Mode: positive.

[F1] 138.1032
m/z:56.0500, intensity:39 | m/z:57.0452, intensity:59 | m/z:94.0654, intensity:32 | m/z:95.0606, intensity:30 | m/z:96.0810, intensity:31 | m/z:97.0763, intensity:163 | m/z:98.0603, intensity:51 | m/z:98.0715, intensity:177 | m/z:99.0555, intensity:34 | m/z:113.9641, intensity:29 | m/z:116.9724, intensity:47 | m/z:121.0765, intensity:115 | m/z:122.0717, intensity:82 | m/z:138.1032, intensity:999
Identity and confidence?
Ion formula C7H12N3+; adduct and structure open. tR 7.7 min.
Peak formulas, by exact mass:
- 138.1032: C7H12N3+ (precursor)
- 122.0717: C6H8N3+
- 121.0765: C7H9N2+
- 98.0715: C4H8N3+
- 97.0763: C5H9N2+
- 96.0810: C6H10N+
- 95.0606: C5H7N2+
- 94.0654: C6H8N+
- 57.0452: C2H5N2+
- 56.0500: C3H6N+

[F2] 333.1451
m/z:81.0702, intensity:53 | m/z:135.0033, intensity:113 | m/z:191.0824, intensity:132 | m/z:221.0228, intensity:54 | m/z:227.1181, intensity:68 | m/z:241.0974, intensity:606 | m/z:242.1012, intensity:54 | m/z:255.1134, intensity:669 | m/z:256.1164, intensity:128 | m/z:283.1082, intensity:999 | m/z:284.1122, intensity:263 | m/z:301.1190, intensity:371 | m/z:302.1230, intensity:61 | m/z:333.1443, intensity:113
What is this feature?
Ion C17H21N2O5+, likely [M+H]+ of C17H20N2O5; structure open. tR 3.0 min.
Peak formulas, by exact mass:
- 333.1443: C17H21N2O5+ (precursor)
- 301.1190: C16H17N2O4+
- 283.1082: C16H15N2O3+
- 255.1134: C15H15N2O2+
- 241.0974: C14H13N2O2+
- 227.1181: C14H15N2O+
- 191.0824: C10H11N2O2+
- 135.0033: C2H3N2O5+
- 81.0702: C6H9+

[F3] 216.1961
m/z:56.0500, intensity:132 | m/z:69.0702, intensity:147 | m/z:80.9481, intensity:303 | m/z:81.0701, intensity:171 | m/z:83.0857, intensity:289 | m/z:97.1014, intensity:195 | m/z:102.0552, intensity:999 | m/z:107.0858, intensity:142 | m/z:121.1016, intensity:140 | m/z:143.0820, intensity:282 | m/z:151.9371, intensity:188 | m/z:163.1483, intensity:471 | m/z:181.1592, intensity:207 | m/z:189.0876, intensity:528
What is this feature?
Ion formula C12H26NO2+; adduct and structure open. tR 3.4 min.
Peak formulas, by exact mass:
- 181.1592: C12H21O+
- 163.1483: C12H19+
- 121.1016: C9H13+
- 107.0858: C8H11+
- 97.1014: C7H13+
- 83.0857: C6H11+
- 81.0701: C6H9+
- 69.0702: C5H9+

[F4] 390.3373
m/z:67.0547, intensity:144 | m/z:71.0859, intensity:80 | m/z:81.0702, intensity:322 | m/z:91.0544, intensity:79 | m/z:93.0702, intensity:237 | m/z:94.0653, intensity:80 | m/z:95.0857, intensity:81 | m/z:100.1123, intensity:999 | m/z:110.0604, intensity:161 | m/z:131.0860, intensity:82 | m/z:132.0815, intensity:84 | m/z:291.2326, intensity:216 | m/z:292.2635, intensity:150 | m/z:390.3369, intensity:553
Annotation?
Ion formula C25H44NO2+; adduct and structure open. tR 5.8 min.
Peak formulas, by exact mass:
- 390.3369: C25H44NO2+ (precursor)
- 292.2635: C19H34NO+
- 291.2326: C19H31O2+
- 132.0815: C9H10N+
- 131.0860: C10H11+
- 110.0604: C6H8NO+
- 100.1123: C6H14N+
- 95.0857: C7H11+
- 94.0653: C6H8N+
- 93.0702: C7H9+
- 91.0544: C7H7+
- 81.0702: C6H9+
- 71.0859: C5H11+
- 67.0547: C5H7+

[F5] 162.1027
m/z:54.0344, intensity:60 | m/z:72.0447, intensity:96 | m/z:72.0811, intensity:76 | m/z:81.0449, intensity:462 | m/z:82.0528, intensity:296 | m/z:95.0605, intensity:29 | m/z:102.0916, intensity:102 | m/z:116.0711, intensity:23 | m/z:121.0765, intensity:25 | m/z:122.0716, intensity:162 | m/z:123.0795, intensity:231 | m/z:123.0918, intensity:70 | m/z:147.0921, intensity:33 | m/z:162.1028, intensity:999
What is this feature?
Ion formula C9H12N3+; adduct and structure open. tR 6.6 min.
Peak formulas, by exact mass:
- 162.1028: C9H12N3+ (precursor)
- 123.0918: C7H11N2+
- 123.0795: C6H9N3+•
- 122.0716: C6H8N3+
- 121.0765: C7H9N2+
- 95.0605: C5H7N2+
- 81.0449: C4H5N2+
- 54.0344: C3H4N+

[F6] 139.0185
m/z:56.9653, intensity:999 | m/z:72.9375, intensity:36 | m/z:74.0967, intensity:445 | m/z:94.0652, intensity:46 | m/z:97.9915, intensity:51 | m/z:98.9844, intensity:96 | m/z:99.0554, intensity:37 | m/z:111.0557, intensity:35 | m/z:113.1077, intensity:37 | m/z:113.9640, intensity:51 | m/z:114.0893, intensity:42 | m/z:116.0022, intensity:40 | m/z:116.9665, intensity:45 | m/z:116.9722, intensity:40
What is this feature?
No confident match or formula. tR 2.5 min.

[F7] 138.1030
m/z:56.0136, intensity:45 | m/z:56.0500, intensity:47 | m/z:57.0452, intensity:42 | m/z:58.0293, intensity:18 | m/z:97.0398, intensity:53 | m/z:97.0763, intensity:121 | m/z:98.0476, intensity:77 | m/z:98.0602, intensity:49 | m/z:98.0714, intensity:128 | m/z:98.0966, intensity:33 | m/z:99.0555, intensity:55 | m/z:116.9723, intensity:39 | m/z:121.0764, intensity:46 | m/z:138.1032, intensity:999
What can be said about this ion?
Ion formula C7H12N3+; adduct and structure open. This ion alone may not settle the call. tR 5.9 min.
Peak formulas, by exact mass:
- 138.1032: C7H12N3+ (precursor)
- 121.0764: C7H9N2+
- 98.0966: C6H12N+
- 98.0714: C4H8N3+
- 97.0763: C5H9N2+
- 57.0452: C2H5N2+
- 56.0500: C3H6N+

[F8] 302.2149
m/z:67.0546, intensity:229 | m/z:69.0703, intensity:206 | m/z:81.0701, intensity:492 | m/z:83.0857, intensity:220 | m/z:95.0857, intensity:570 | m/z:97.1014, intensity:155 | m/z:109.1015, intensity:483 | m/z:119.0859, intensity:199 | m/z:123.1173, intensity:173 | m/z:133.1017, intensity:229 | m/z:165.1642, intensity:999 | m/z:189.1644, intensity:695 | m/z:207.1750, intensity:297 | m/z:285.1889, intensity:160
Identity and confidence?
Tentative composition C16H32NO2S+. tR 4.4 min.
Peak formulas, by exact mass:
- 285.1889: C16H29O2S+
- 207.1750: C14H23O+
- 189.1644: C14H21+
- 165.1642: C12H21+
- 133.1017: C10H13+
- 123.1173: C9H15+
- 119.0859: C9H11+
- 109.1015: C8H13+
- 97.1014: C7H13+
- 95.0857: C7H11+
- 83.0857: C6H11+
- 81.0701: C6H9+
- 69.0703: C5H9+
- 67.0546: C5H7+

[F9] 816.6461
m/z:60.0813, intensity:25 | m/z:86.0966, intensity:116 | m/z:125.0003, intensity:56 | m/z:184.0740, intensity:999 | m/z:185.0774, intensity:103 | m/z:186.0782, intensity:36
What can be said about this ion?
[M+H]+ of PC 38:1, C46H90NO8P (rule-based lipid annotation). tR 6.4 min.
Peak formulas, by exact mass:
- 184.0740: C5H15NO4P+
- 125.0003: C2H6O4P+
- 86.0966: C5H12N+

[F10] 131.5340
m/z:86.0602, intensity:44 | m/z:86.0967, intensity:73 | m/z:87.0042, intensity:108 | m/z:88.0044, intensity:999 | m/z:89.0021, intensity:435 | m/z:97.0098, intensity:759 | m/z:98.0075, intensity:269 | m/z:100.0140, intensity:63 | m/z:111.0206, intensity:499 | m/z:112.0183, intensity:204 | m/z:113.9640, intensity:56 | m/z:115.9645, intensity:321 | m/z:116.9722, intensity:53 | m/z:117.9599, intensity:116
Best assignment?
Unassigned. tR 7.1 min.

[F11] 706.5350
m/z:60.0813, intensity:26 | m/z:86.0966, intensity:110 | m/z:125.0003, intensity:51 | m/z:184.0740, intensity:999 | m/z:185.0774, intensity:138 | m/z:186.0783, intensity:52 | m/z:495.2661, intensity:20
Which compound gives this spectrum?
Ion C38H77NO8P+, likely [M+H]+ of C38H76NO8P; structure open. Class: Glycerophospholipids. tR 7.6 min.
Peak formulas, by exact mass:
- 184.0740: C5H15NO4P+
- 125.0003: C2H6O4P+
- 86.0966: C5H12N+

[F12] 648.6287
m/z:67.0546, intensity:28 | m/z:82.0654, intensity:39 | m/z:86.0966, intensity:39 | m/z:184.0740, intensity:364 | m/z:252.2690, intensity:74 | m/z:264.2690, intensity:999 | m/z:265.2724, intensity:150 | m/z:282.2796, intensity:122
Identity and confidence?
Cer 18:1;O2/24:1, C42H81NO3, [M+H]+; ceramide by its class-specific fragments. tR 7.5 min.
Peak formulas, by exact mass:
- 282.2796: C18H36NO+
- 264.2690: C18H34N+
- 252.2690: C17H34N+

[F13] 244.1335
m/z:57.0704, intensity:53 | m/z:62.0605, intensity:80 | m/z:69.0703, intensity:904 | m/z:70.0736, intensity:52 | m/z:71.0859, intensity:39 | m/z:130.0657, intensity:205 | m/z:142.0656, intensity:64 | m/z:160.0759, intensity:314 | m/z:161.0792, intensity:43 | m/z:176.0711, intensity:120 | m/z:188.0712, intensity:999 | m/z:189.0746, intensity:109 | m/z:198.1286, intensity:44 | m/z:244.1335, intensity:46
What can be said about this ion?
Ion formula C15H18NO2+; adduct and structure open. Class: Indoles and derivatives. tR 4.4 min.
Peak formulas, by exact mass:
- 244.1335: C15H18NO2+ (precursor)
- 198.1286: C14H16N+
- 188.0712: C11H10NO2+
- 176.0711: C10H10NO2+
- 160.0759: C10H10NO+
- 142.0656: C10H8N+
- 130.0657: C9H8N+
- 69.0703: C5H9+
- 62.0605: C2H8NO+
- 57.0704: C4H9+

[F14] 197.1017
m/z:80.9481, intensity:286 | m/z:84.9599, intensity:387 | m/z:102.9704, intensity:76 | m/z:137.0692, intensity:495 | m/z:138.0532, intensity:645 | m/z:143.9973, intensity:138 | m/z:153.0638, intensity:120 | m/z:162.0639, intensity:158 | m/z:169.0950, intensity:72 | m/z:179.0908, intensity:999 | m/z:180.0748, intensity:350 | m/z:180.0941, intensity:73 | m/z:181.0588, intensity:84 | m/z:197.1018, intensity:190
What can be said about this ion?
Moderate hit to Arginine, N=C(N)NCCCC(N)C(=O)O; C6H14N4O2 as [M+Na]+. The formula is firmer than the structure. tR 0.3 min.
Peak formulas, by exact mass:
- 197.1018: C6H14N4NaO2+ (precursor)
- 180.0748: C6H11N3NaO2+
- 179.0908: C6H12N4NaO+
- 138.0532: C5H9NNaO2+
- 137.0692: C5H10N2NaO+

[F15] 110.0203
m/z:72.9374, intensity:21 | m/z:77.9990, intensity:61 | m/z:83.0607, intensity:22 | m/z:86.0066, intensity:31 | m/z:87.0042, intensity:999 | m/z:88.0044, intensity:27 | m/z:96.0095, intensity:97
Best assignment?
No confident match or formula. tR 3.7 min.

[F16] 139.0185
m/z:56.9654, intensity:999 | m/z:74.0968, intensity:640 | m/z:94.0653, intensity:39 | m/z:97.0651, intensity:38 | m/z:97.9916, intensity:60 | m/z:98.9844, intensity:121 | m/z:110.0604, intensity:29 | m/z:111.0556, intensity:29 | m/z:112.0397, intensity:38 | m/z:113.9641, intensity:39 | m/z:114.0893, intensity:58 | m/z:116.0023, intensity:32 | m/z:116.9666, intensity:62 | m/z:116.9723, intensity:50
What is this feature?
No annotation. tR 2.3 min.

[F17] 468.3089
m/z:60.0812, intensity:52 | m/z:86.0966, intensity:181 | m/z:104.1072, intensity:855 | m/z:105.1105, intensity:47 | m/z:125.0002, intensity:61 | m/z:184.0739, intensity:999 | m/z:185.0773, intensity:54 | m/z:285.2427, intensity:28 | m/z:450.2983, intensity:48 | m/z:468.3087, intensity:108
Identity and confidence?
[M+H]+ of LPC 14:0, C22H46NO7P (rule-based lipid annotation). Branching and the place of the chain on the backbone are not determined. tR 4.9 min.
Peak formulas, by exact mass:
- 468.3087: C22H47NO7P+ (precursor)
- 450.2983: C22H45NO6P+
- 184.0739: C5H15NO4P+
- 125.0002: C2H6O4P+
- 104.1072: C5H14NO+
- 86.0966: C5H12N+
- 60.0812: C3H10N+

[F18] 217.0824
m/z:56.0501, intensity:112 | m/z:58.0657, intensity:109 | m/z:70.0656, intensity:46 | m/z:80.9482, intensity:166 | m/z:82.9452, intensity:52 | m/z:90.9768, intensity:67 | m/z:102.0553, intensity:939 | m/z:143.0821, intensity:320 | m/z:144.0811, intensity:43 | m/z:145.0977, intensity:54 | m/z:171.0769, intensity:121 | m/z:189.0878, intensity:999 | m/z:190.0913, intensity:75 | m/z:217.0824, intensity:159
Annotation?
Ion formula C8H13N2O5+; adduct and structure open. tR 1.9 min.
Peak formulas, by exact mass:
- 217.0824: C8H13N2O5+ (precursor)
- 189.0878: C7H13N2O4+
- 171.0769: C7H11N2O3+
- 145.0977: C6H13N2O2+
- 143.0821: C6H11N2O2+
- 102.0553: C4H8NO2+
- 70.0656: C4H8N+
- 58.0657: C3H8N+
- 56.0501: C3H6N+

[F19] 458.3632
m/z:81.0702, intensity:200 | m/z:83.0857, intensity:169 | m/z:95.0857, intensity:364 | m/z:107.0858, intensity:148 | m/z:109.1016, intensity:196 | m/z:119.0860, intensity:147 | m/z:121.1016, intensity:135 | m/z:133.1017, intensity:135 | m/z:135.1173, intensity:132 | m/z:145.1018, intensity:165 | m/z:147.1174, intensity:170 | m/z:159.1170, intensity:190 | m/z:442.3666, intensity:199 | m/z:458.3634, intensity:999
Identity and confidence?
Ion formula C29H48NO3+; adduct and structure open. tR 7.3 min.
Peak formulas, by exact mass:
- 458.3634: C29H48NO3+ (precursor)
- 159.1170: C12H15+
- 147.1174: C11H15+
- 145.1018: C11H13+
- 135.1173: C10H15+
- 133.1017: C10H13+
- 121.1016: C9H13+
- 119.0860: C9H11+
- 109.1016: C8H13+
- 107.0858: C8H11+
- 95.0857: C7H11+
- 83.0857: C6H11+
- 81.0702: C6H9+

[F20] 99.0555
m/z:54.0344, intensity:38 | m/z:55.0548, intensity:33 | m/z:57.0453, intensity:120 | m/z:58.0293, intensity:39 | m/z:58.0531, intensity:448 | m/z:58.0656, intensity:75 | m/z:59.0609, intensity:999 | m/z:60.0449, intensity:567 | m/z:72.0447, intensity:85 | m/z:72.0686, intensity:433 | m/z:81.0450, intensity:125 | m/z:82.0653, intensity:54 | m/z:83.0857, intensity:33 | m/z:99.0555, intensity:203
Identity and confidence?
Ion C4H7N2O+, likely [M+H]+ of C4H6N2O; structure open. tR 5.8 min.
Peak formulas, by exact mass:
- 99.0555: C4H7N2O+ (precursor)
- 81.0450: C4H5N2+
- 72.0447: C3H6NO+
- 60.0449: C2H6NO+
- 57.0453: C2H5N2+

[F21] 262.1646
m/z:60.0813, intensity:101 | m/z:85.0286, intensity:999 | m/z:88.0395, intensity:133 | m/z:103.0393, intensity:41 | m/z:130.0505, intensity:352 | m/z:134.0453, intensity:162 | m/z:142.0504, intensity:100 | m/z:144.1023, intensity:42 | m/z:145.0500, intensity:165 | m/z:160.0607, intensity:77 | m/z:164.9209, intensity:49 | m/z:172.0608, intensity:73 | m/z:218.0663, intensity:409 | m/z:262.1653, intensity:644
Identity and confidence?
Fragments are those of a acylcarnitine. Mass fits CAR 5:0;O, C12H23NO5, as [M+H]+. tR 0.5 min.
Peak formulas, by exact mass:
- 262.1653: C12H24NO5+ (precursor)
- 160.0607: C6H10NO4+
- 145.0500: C6H9O4+
- 144.1023: C7H14NO2+
- 142.0504: C6H8NO3+
- 134.0453: C4H8NO4+
- 130.0505: C5H8NO3+
- 103.0393: C4H7O3+
- 88.0395: C3H6NO2+
- 85.0286: C4H5O2+
- 60.0813: C3H10N+

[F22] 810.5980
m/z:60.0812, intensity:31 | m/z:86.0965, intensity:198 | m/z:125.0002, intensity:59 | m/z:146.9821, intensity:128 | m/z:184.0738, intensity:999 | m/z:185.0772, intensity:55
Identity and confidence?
Ion C46H85NO8P+, likely [M+H]+ of C46H84NO8P; structure open. Class: Glycerophospholipids. tR 7.7 min.
Peak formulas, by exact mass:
- 184.0738: C5H15NO4P+
- 125.0002: C2H6O4P+
- 86.0965: C5H12N+

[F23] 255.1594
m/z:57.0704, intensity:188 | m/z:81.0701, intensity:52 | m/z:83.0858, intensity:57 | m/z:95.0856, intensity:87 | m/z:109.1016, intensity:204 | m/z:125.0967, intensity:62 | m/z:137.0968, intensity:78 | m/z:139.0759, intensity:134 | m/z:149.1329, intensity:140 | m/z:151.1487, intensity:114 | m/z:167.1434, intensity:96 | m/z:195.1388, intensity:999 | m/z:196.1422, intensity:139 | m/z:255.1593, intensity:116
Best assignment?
Ion formula C14H23O4+; adduct and structure open. tR 4.1 min.
Peak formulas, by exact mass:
- 255.1593: C14H23O4+ (precursor)
- 195.1388: C12H19O2+
- 167.1434: C11H19O+
- 151.1487: C11H19+
- 149.1329: C11H17+
- 139.0759: C8H11O2+
- 137.0968: C9H13O+
- 125.0967: C8H13O+
- 109.1016: C8H13+
- 95.0856: C7H11+
- 83.0858: C6H11+
- 81.0701: C6H9+
- 57.0704: C4H9+

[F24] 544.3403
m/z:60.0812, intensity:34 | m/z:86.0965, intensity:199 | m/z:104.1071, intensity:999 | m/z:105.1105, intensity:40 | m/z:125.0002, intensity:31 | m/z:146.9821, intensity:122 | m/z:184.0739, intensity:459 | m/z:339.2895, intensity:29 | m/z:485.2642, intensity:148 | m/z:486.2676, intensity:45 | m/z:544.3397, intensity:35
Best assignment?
Ion C26H52NNaO7P+, likely [M+Na]+ of C26H52NO7P; structure open. tR 5.2 min.
Peak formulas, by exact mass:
- 544.3397: C26H52NNaO7P+ (precursor)
- 485.2642: C23H43NaO7P+
- 146.9821: C2H5NaO4P+
- 104.1071: C5H14NO+
- 86.0965: C5H12N+

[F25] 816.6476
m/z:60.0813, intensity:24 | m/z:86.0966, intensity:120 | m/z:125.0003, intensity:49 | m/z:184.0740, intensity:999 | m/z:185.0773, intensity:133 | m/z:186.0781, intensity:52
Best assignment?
phosphatidylcholine; PC 38:1; C46H90NO8P; [M+H]+. tR 5.6 min.
Peak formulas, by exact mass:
- 184.0740: C5H15NO4P+
- 125.0003: C2H6O4P+
- 86.0966: C5H12N+

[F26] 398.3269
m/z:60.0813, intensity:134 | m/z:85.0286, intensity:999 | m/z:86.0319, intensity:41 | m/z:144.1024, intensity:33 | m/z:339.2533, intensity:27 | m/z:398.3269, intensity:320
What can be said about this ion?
Level 3: CAR 16:1 | C23H43NO4 | [M+H]+. tR 5.1 min.
Peak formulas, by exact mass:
- 398.3269: C23H44NO4+ (precursor)
- 85.0286: C4H5O2+
- 60.0813: C3H10N+

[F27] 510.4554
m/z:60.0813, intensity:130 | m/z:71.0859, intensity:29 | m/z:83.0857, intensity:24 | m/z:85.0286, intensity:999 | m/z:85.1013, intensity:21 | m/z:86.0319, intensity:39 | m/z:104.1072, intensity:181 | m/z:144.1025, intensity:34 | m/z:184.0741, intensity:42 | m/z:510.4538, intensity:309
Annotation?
Ion formula C31H60NO4+; adduct and structure open. tR 6.1 min.
Peak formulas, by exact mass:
- 510.4538: C31H60NO4+ (precursor)
- 104.1072: C5H14NO+
- 85.0286: C4H5O2+
- 60.0813: C3H10N+

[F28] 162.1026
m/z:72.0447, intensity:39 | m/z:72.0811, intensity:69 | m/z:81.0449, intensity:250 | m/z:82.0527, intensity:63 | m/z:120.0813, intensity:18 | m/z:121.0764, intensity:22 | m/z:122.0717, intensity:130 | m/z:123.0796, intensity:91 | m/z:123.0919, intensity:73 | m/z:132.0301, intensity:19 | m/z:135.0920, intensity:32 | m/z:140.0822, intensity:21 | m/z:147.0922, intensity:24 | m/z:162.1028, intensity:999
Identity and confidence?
Ion formula C9H12N3+; adduct and structure open. tR 6.2 min.
Peak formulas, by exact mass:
- 162.1028: C9H12N3+ (precursor)
- 135.0920: C8H11N2+
- 123.0919: C7H11N2+
- 123.0796: C6H9N3+•
- 122.0717: C6H8N3+
- 121.0764: C7H9N2+
- 120.0813: C8H10N+
- 81.0449: C4H5N2+

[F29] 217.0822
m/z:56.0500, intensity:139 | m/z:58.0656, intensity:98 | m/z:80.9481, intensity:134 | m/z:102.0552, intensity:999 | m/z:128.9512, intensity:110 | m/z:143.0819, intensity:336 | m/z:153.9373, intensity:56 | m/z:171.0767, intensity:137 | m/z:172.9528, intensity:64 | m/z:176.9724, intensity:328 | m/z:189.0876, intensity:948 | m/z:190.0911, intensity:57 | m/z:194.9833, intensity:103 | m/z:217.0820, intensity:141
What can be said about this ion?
Ion C8H13N2O5+, likely [M+H]+ of C8H12N2O5; structure open. Class: Carboxylic acids and derivatives. tR 2.6 min.
Peak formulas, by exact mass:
- 217.0820: C8H13N2O5+ (precursor)
- 189.0876: C7H13N2O4+
- 171.0767: C7H11N2O3+
- 143.0819: C6H11N2O2+
- 102.0552: C4H8NO2+
- 58.0656: C3H8N+
- 56.0500: C3H6N+
Ranked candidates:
- 19% 2-[4-(carboxymethyl)-3-oxopiperazin-1-yl]acetic acid, O=C(O)CN1CCN(CC(=O)O)C(=O)C1 as [M+H]+
- 7% Ethylenediaminetriacetic acid, O=C(O)CNCCN(CC(=O)O)CC(=O)O as [M+H-H2O]+
- 74% none of these

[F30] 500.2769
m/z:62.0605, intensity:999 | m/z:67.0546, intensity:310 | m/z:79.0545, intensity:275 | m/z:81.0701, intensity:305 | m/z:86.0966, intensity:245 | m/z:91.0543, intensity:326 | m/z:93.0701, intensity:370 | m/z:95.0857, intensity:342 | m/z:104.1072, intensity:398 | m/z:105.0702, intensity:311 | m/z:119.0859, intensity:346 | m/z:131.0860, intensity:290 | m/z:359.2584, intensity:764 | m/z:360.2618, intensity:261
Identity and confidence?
Ion formula C25H43NO7P+; adduct and structure open. tR 4.9 min.
Peak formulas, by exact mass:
- 359.2584: C23H35O3+
- 131.0860: C10H11+
- 119.0859: C9H11+
- 105.0702: C8H9+
- 104.1072: C5H14NO+
- 95.0857: C7H11+
- 93.0701: C7H9+
- 91.0543: C7H7+
- 86.0966: C5H12N+
- 81.0701: C6H9+
- 79.0545: C6H7+
- 67.0546: C5H7+
- 62.0605: C2H8NO+

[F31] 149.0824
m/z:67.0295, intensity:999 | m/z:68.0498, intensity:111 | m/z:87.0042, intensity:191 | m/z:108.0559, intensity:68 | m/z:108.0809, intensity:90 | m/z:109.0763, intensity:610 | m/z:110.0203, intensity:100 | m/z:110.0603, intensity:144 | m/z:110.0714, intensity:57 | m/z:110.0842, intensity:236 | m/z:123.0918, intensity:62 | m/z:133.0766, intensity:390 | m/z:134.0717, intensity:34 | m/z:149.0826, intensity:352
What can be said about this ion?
Ion formula C7H9N4+; adduct and structure open. tR 6.8 min.
Peak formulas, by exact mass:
- 149.0826: C7H9N4+ (precursor)
- 110.0714: C5H8N3+
- 109.0763: C6H9N2+
- 108.0559: C5H6N3+
- 68.0498: C4H6N+
- 67.0295: C3H3N2+
Ranked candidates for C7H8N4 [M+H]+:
- 7% (2,6-dimethylpyrimidin-4-yl)cyanamide, Cc1cc(NC#N)nc(C)n1
- 3% 5,7-dimethyl-[1,2,4]triazolo[1,5-a]pyrimidine, Cc1cc(C)n2ncnc2n1
- 90% none of these

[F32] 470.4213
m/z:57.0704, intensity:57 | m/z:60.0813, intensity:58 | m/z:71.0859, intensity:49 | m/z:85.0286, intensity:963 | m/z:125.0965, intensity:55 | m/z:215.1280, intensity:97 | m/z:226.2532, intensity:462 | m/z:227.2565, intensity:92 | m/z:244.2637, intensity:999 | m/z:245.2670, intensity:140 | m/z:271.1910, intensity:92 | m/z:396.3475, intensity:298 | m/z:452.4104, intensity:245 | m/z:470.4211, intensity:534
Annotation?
Fragments are those of a acylcarnitine. Mass fits CAR 21:0, C28H55NO4, as [M+H]+. tR 5.9 min.
Peak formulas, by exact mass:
- 470.4211: C28H56NO4+ (precursor)
- 452.4104: C28H54NO3+
- 396.3475: C24H46NO3+
- 271.1910: C15H27O4+
- 244.2637: C15H34NO+
- 226.2532: C15H32N+
- 215.1280: C11H19O4+
- 125.0965: C8H13O+
- 85.0286: C4H5O2+
- 71.0859: C5H11+
- 60.0813: C3H10N+
- 57.0704: C4H9+

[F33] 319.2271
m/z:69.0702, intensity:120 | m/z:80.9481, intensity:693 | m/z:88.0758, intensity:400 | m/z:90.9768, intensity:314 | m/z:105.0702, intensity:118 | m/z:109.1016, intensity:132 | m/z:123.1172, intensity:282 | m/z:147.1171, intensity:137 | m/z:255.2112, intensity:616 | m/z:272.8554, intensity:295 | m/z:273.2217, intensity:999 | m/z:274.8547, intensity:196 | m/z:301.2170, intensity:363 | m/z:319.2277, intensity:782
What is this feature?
Ion formula C20H31O3+; adduct and structure open. tR 4.1 min.
Peak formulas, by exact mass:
- 319.2277: C20H31O3+ (precursor)
- 301.2170: C20H29O2+
- 273.2217: C19H29O+
- 255.2112: C19H27+
- 147.1171: C11H15+
- 123.1172: C9H15+
- 109.1016: C8H13+
- 105.0702: C8H9+
- 69.0702: C5H9+

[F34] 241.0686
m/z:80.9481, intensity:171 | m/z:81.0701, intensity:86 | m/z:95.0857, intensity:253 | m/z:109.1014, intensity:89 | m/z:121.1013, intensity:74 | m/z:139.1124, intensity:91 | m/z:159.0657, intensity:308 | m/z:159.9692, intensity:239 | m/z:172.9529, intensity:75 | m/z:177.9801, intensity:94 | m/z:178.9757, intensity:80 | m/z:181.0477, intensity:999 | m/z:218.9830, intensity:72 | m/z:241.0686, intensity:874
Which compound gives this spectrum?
Ion C9H14NaO6+, likely [M+Na]+ of C9H14O6; structure open. tR 1.1 min.
Peak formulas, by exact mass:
- 241.0686: C9H14NaO6+ (precursor)
- 181.0477: C7H10NaO4+
- 159.0657: C7H11O4+
- 95.0857: C7H11+
- 81.0701: C6H9+
Ranked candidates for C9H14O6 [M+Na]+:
- 38% triacetin, CC(=O)OCC(COC(C)=O)OC(C)=O
- 62% none of these

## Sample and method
Organism or sample type: Mus musculus
MS platform: Q Exactive
Preparation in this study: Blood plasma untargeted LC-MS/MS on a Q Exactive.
Sample metadata: material: blood plasma; time: 10 weeks
Project: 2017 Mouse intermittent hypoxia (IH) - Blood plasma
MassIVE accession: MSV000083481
